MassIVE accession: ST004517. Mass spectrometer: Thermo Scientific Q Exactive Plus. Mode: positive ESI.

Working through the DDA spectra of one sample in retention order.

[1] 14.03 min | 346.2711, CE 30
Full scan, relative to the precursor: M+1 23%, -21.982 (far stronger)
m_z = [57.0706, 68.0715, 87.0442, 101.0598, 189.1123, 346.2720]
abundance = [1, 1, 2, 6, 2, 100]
ann = ["C4H9+", "", "C4H7O2+", "C5H9O2+", "", "C20H37NNaO2+ (precursor)"]
Result: [M+Na]+ of NAE 18:2, C20H37NO2. Another ion of the same compound would help confirm this. Estimated probability 0.92.

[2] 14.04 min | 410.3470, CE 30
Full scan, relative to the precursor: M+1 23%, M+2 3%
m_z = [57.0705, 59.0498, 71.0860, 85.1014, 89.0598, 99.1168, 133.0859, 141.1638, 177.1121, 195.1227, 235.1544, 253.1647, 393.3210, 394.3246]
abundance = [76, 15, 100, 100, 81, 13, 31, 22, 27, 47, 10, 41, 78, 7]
ann = ["C4H9+", "C3H7O+", "C5H11+", "C6H13+", "", "C7H15+", "", "C10H21+", "", "C8H19O5+", "", "C11H25O6+", "C21H45O6+ (loss of NH3)", ""]
Result: C21H48NO6+; most likely C21H44O6 as [M+NH4]+. No structure assigned. Likely class: Organooxygen compounds. Estimated probability 0.98.
Chance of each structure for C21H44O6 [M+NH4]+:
  CCCCCCCCCCOCCCOCCOCCOCCOCCO (in silico), p=0.06
  CCCCCCCCCCOCC(C)OCCOCCOCCOCCO (in silico), p=0.05
  none of these, p=0.89

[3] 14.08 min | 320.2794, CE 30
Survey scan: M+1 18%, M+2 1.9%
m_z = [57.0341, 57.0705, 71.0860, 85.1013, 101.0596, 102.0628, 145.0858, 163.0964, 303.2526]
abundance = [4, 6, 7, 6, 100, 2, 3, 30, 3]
ann = ["C3H5O+", "C4H9+", "C5H11+", "C6H13+", "C5H9O2+", "", "", "C7H15O4+", ""]
Result: C17H38NO4+; most likely C17H34O4 as [M+NH4]+. No structure assigned. Likely class: Organooxygen compounds. Estimated probability 0.98.

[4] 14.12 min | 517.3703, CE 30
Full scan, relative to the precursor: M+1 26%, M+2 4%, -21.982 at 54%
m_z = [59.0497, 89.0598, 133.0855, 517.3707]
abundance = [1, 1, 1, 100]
ann = ["C3H7O+", "C4H9O2+", "C6H13O3+", "C26H54NaO8+ (precursor)"]
Result: C26H54NaO8+; most likely C26H54O8 as [M+Na]+. No structure assigned. Likely class: Organooxygen compounds. Another ion of the same compound would help confirm this. Estimated probability 0.92.

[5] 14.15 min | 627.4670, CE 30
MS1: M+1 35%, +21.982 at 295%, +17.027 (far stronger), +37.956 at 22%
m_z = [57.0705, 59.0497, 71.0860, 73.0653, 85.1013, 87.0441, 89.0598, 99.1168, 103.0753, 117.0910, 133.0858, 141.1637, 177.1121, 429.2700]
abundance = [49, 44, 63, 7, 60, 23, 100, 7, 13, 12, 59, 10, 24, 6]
ann = ["C4H9+", "C3H7O+", "C5H11+", "C4H9O+", "C6H13+", "C4H7O2+", "C4H9O2+", "C7H15+", "C5H11O2+", "C6H13O2+", "C6H13O3+", "C10H21+", "C8H17O4+", "C19H41O10+"]
Result: C32H67O11+; most likely C32H66O11 as [M+H]+. No structure assigned. Likely class: Organooxygen compounds. Estimated probability 0.95.
Chance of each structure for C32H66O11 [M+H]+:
  CCCCCCCCCCCCOCCOCCOCCOCCOCCOCCOCCOCCOCCOCCO, p=0.50
  CC(C)CC(C)CC(CC(C)C)OCCOCCOCCOCCOCCOCCOCCOCCOCCOCCO, p=0.05
  none of these, p=0.45

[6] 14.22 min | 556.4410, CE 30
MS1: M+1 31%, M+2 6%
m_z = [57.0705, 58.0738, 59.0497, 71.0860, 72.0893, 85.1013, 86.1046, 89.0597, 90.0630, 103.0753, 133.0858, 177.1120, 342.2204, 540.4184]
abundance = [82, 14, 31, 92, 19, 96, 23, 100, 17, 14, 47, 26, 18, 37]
ann = ["C4H9+", "", "C3H7O+", "C5H11+", "", "C6H13+", "", "C4H9O2+", "", "C5H11O2+", "C6H13O3+", "C8H17O4+", "", ""]
Result: C28H62NO9+; most likely C28H58O9 as [M+NH4]+. No structure assigned. Estimated probability 0.95.
Chance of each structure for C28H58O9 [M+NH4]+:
  CCCCCCCCCCOCC(C)OCC(C)OCCOCCOCCOCCOCCOCCO, p=0.43
  Octaethylene glycol monododecyl ether, CCCCCCCCCCCCOCCOCCOCCOCCOCCOCCOCCOCCO, p=0.05
  none of these, p=0.52

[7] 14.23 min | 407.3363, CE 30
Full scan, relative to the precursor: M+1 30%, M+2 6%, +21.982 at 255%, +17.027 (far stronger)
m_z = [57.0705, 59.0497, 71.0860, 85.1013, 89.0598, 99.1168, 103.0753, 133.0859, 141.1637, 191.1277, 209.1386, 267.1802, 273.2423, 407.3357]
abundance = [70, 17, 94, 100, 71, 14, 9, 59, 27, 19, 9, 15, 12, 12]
ann = ["C4H9+", "C3H7O+", "C5H11+", "C6H13+", "", "C7H15+", "C5H11O2+", "", "C10H21+", "C9H19O4+", "C9H21O5+", "C12H27O6+", "C16H33O3+", "C22H47O6+ (precursor)"]
Result: C22H47O6+; most likely C22H46O6 as [M+H]+. No structure assigned. Likely class: Organooxygen compounds. Estimated probability 0.99.
Chance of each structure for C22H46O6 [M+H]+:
  CCCCCCCCCCOCC(C)OCC(C)OCCOCCOCCO (in silico), p=0.15
  none of these, p=0.85

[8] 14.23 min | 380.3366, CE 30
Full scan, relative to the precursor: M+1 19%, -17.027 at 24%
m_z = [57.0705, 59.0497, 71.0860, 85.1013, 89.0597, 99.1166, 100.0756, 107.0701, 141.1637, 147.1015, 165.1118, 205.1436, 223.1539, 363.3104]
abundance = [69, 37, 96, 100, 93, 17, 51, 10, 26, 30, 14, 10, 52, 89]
ann = ["C4H9+", "C3H7O+", "C5H11+", "C6H13+", "", "C7H15+", "", "C4H11O3+", "C10H21+", "C7H15O3+", "C7H17O4+", "C10H21O4+", "C10H23O5+", "C20H43O5+ (loss of NH3)"]
Result: Composition C20H46NO5+; not identified further. Likely class: Organooxygen compounds. Estimated probability 0.98.

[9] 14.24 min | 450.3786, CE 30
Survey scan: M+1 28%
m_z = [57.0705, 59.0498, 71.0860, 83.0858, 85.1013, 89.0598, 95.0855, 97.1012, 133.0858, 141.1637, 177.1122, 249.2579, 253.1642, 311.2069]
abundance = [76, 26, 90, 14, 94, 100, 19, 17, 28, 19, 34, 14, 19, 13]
ann = ["C4H9+", "C3H7O+", "C5H11+", "C6H11+", "C6H13+", "", "C7H11+", "C7H13+", "", "C10H21+", "", "", "C11H25O6+", ""]
Result: C24H52NO6+; most likely C24H48O6 as [M+NH4]+. No structure assigned. Estimated probability 0.98.

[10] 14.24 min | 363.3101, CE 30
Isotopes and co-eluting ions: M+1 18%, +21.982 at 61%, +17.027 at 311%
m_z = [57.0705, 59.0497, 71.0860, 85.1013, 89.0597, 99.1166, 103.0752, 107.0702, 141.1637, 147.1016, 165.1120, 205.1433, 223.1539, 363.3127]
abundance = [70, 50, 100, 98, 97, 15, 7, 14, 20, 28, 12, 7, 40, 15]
ann = ["C4H9+", "C3H7O+", "C5H11+", "C6H13+", "", "C7H15+", "C5H11O2+", "C4H11O3+", "C10H21+", "C7H15O3+", "C7H17O4+", "C10H21O4+", "C10H23O5+", "C20H43O5+ (precursor)"]
Result: Composition C20H43O5+; not identified further. Likely class: Organooxygen compounds. Another ion of the same compound would help confirm this. Estimated probability 0.96. May be an in-source fragment of 8.

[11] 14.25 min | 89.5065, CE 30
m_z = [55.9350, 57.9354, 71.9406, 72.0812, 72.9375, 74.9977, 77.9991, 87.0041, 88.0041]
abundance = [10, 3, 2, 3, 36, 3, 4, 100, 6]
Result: Unknown.

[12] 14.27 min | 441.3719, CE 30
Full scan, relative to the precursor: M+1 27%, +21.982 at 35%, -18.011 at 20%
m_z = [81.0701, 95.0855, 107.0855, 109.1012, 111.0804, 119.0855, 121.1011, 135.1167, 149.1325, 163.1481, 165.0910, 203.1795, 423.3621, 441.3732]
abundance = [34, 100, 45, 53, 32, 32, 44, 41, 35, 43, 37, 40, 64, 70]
ann = ["C6H9+", "C7H11+", "C8H11+", "C8H13+", "C7H11O+", "C9H11+", "C9H13+", "C10H15+", "C11H17+", "C12H19+", "C10H13O2+", "C15H23+", "C30H47O+ (loss of H2O)", "C30H49O2+ (precursor)"]
Result: Composition C30H49O2+; not identified further. Likely class: Prenol lipids. Estimated probability 1.00.

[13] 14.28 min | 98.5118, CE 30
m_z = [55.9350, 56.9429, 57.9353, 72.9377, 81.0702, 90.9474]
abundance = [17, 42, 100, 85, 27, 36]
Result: No annotation.

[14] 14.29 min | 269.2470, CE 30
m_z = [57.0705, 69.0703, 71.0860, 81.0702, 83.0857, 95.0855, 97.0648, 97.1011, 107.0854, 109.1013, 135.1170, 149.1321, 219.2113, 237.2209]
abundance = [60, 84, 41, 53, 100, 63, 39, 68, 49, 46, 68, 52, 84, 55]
ann = ["C4H9+", "C5H9+", "C5H11+", "C6H9+", "C6H11+", "C7H11+", "C6H9O+", "C7H13+", "C8H11+", "C8H13+", "C10H15+", "", "C16H27+ (loss of CH6O2)", "C16H29O+ (loss of CH4O)"]
Result: Composition C17H33O2+; not identified further. Estimated probability 1.00.
Chance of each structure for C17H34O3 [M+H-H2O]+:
  methyl 7-hydroxyhexadecanoate, CCCCCCCCCC(O)CCCCCC(=O)OC, p=0.07
  methyl 10-hydroxyhexadecanoate, CCCCCCC(O)CCCCCCCCC(=O)OC, p=0.07
  methyl 8-hydroxyhexadecanoate, CCCCCCCCC(O)CCCCCCC(=O)OC, p=0.06
  methyl 6-hydroxyhexadecanoate, CCCCCCCCCCC(O)CCCCC(=O)OC, p=0.05
  methyl 9-hydroxyhexadecanoate, CCCCCCCC(O)CCCCCCCC(=O)OC, p=0.03
  none of these, p=0.72

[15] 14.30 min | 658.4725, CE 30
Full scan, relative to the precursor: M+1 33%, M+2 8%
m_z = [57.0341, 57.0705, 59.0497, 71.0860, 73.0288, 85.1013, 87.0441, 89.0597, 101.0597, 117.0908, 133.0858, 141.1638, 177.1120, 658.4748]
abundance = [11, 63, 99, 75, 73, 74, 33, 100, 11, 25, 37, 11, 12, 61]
ann = ["C3H5O+", "C4H9+", "C3H7O+", "C5H11+", "C3H5O2+", "C6H13+", "C4H7O2+", "C4H9O2+", "C5H9O2+", "C6H13O2+", "C6H13O3+", "C10H21+", "C8H17O4+", "C32H68NO12+ (precursor)"]
Result: C32H68NO12+; most likely C32H64O12 as [M+NH4]+. No structure assigned. Estimated probability 0.94.

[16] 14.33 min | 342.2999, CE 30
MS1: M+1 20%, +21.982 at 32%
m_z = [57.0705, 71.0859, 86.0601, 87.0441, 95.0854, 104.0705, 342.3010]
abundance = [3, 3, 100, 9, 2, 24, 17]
ann = ["C4H9+", "C5H11+", "C4H8NO+", "C4H7O2+", "C7H11+", "C4H10NO2+", "C20H40NO3+ (precursor)"]
Result: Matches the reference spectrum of GABA-C16:0. Formula C20H39NO3, ion [M+H]+, structure CCCCCCCCCCCCCCCC(=O)NCCCC(=O)O. The isomer N-Stearoylglycine fits about as well.

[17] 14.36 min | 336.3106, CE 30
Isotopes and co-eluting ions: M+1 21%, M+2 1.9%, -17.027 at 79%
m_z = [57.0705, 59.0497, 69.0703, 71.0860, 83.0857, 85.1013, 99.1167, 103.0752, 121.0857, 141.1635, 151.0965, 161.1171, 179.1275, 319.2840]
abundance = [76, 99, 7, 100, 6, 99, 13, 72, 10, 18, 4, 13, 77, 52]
ann = ["C4H9+", "C3H7O+", "C5H9+", "C5H11+", "C6H11+", "C6H13+", "C7H15+", "C5H11O2+", "C5H13O3+", "C10H21+", "C6H15O4+", "C8H17O3+", "C8H19O4+", "C18H39O4+ (loss of NH3)"]
Result: C18H42NO4+; most likely C18H38O4 as [M+NH4]+. No structure assigned. Estimated probability 0.93.

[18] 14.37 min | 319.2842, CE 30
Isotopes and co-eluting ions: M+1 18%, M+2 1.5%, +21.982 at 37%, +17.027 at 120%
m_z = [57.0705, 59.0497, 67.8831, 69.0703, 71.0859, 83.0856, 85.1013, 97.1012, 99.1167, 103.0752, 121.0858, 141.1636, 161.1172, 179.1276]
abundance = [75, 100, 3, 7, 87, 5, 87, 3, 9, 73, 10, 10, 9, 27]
ann = ["C4H9+", "C3H7O+", "", "C5H9+", "C5H11+", "C6H11+", "C6H13+", "", "C7H15+", "C5H11O2+", "C5H13O3+", "C10H21+", "C8H17O3+", "C8H19O4+"]
Result: C18H39O4+; most likely C18H38O4 as [M+H]+. No structure assigned. Estimated probability 0.99.

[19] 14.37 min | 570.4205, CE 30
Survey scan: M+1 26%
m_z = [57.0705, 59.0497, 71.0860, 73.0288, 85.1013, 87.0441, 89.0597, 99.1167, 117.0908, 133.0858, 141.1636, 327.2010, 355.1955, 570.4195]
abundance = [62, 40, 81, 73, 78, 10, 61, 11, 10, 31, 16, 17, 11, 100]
ann = ["C4H9+", "C3H7O+", "C5H11+", "C3H5O2+", "C6H13+", "C4H7O2+", "C4H9O2+", "C7H15+", "C6H13O2+", "C6H13O3+", "C10H21+", "C14H31O8+", "C15H31O9+", "C28H60NO10+ (precursor)"]
Result: C28H60NO10+; most likely C28H56O10 as [M+NH4]+. No structure assigned. Likely class: Carboxylic acids and derivatives. Estimated probability 0.90.

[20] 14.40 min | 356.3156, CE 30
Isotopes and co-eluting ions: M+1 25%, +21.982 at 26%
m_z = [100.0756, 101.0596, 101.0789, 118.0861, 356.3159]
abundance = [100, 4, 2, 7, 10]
ann = ["C5H10NO+", "C5H9O2+", "", "C5H12NO2+", "C21H42NO3+ (precursor)"]
Result: C21H42NO3+; most likely C21H41NO3 as [M+H]+. No structure assigned. Estimated probability 0.99.

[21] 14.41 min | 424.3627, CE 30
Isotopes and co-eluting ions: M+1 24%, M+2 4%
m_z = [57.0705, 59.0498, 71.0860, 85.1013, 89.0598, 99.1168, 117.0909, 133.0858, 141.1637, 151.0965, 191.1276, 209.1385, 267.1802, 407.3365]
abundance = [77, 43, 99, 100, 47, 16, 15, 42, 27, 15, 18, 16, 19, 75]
ann = ["C4H9+", "C3H7O+", "C5H11+", "C6H13+", "", "C7H15+", "C6H13O2+", "", "C10H21+", "C6H15O4+", "C9H19O4+", "C9H21O5+", "C12H27O6+", "C22H47O6+ (loss of NH3)"]
Result: C22H50NO6+; most likely C22H46O6 as [M+NH4]+. No structure assigned. Likely class: Organooxygen compounds. Estimated probability 0.95.

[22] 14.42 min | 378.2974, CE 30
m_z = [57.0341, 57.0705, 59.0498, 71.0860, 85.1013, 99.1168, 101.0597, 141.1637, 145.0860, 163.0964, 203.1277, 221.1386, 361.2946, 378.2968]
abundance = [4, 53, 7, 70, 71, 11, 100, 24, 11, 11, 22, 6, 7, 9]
ann = ["C3H5O+", "C4H9+", "C3H7O+", "C5H11+", "C6H13+", "C7H15+", "C5H9O2+", "C10H21+", "C7H13O3+", "", "", "", "", "C21H41NNaO3+ (precursor)"]
Result: C21H41NNaO3+; most likely C21H41NO3 as [M+Na]+. No structure assigned. Another ion of the same compound would help confirm this. Estimated probability 0.92.

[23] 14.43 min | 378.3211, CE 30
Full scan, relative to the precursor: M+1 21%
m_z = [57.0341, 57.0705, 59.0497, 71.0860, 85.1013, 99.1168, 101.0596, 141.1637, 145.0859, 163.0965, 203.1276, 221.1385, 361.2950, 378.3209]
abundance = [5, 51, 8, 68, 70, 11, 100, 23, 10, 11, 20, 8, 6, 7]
ann = ["C3H5O+", "C4H9+", "C3H7O+", "C5H11+", "C6H13+", "C7H15+", "C5H9O2+", "C10H21+", "C7H13O3+", "C7H15O4+", "C10H19O4+", "", "C20H41O5+ (loss of NH3)", "C20H44NO5+ (precursor)"]
Result: C20H44NO5+; most likely C20H40O5 as [M+NH4]+. No structure assigned. Estimated probability 0.96.

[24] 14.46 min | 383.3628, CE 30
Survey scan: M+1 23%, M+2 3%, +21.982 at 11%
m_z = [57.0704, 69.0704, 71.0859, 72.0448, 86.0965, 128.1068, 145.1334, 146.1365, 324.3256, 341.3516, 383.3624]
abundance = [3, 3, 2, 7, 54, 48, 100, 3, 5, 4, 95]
ann = ["", "", "", "C3H6NO+", "C5H12N+", "C7H14NO+", "C7H17N2O+", "", "C21H42NO+ (loss of C2H5NO)", "C21H45N2O+ (loss of C2H2O)", "C23H47N2O2+ (precursor)"]
Result: C23H47N2O2+; most likely C23H46N2O2 as [M+H]+. No structure assigned. Estimated probability 0.99.
Chance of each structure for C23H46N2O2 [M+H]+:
  CCCCCCCCCCCCCCCC(=O)NCCCCCNC(C)=O (in silico), p=0.19
  none of these, p=0.81

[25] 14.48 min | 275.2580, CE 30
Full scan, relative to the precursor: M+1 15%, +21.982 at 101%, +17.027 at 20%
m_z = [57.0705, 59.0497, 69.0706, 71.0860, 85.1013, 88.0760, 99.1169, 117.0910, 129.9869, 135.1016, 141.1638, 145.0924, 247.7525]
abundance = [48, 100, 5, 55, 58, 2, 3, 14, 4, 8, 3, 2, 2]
ann = ["C4H9+", "C3H7O+", "C5H9+", "C5H11+", "C6H13+", "", "", "C6H13O2+", "", "C6H15O3+", "", "", ""]
Result: C16H35O3+; most likely C16H34O3 as [M+H]+. No structure assigned. Estimated probability 0.98.
Chance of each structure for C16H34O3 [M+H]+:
  1-(1-decoxypropan-2-yloxy)propan-2-ol, CCCCCCCCCCOCC(C)OCC(C)O, p=0.11
  CC(C)CCCC(C)CCOCC(C)OCC(C)O (in silico), p=0.08
  none of these, p=0.81

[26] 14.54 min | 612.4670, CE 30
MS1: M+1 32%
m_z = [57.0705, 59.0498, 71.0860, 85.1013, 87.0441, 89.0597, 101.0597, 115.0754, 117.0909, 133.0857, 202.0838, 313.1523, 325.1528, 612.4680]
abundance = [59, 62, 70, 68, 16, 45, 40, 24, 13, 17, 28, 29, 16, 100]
ann = ["C4H9+", "C3H7O+", "C5H11+", "C6H13+", "C4H7O2+", "C4H9O2+", "C5H9O2+", "C6H11O2+", "C6H13O2+", "C6H13O3+", "", "", "", "C31H66NO10+ (precursor)"]
Result: C31H66NO10+; most likely C31H62O10 as [M+NH4]+. No structure assigned. Estimated probability 0.94.

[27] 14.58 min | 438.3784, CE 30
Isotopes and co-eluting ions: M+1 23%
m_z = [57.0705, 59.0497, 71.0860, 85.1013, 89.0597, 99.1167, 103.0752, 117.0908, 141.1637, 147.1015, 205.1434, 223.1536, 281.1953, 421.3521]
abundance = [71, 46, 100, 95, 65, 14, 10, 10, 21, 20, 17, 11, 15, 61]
ann = ["C4H9+", "C3H7O+", "C5H11+", "C6H13+", "", "C7H15+", "C5H11O2+", "C6H13O2+", "C10H21+", "C7H15O3+", "C10H21O4+", "C10H23O5+", "C13H29O6+", "C23H49O6+ (loss of NH3)"]
Result: C23H52NO6+; most likely C23H48O6 as [M+NH4]+. No structure assigned. Estimated probability 0.96.
Chance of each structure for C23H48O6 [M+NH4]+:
  CCCCCCCCCCOCC(C)OCC(C)OCC(C)OCCOCCO (in silico), p=0.16
  none of these, p=0.84

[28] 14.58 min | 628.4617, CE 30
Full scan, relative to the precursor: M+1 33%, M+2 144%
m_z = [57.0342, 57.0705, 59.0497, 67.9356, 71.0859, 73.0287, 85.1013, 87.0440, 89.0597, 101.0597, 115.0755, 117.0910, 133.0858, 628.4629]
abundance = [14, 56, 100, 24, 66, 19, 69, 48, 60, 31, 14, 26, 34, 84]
ann = ["C3H5O+", "C4H9+", "C3H7O+", "", "C5H11+", "C3H5O2+", "C6H13+", "C4H7O2+", "C4H9O2+", "C5H9O2+", "C6H11O2+", "C6H13O2+", "C6H13O3+", "C31H66NO11+ (precursor)"]
Result: C31H66NO11+; most likely C31H62O11 as [M+NH4]+. No structure assigned. Estimated probability 0.97.

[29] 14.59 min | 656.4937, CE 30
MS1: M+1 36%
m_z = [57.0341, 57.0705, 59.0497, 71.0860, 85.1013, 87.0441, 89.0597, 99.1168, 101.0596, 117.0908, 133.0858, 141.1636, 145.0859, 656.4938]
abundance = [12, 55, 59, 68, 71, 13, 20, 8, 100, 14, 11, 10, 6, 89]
ann = ["C3H5O+", "C4H9+", "C3H7O+", "C5H11+", "C6H13+", "C4H7O2+", "C4H9O2+", "C7H15+", "C5H9O2+", "C6H13O2+", "C6H13O3+", "C10H21+", "C7H13O3+", "C33H70NO11+ (precursor)"]
Result: C33H70NO11+; most likely C33H66O11 as [M+NH4]+. No structure assigned. Estimated probability 0.96.

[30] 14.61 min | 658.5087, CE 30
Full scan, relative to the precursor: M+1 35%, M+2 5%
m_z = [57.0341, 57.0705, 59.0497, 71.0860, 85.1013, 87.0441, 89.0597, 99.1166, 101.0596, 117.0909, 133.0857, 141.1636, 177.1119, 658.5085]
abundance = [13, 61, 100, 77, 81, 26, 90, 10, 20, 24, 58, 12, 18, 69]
ann = ["C3H5O+", "C4H9+", "C3H7O+", "C5H11+", "C6H13+", "C4H7O2+", "C4H9O2+", "C7H15+", "C5H9O2+", "C6H13O2+", "C6H13O3+", "C10H21+", "C8H17O4+", "C33H72NO11+ (precursor)"]
Result: C33H72NO11+; most likely C33H68O11 as [M+NH4]+. No structure assigned. Likely class: Organooxygen compounds. Estimated probability 0.93.
Chance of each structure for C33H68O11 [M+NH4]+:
  CCCCCCCCCCOCC(C)OCC(C)OCC(C)OCCOCCOCCOCCOCCOCCOCCO, p=0.49
  none of these, p=0.51
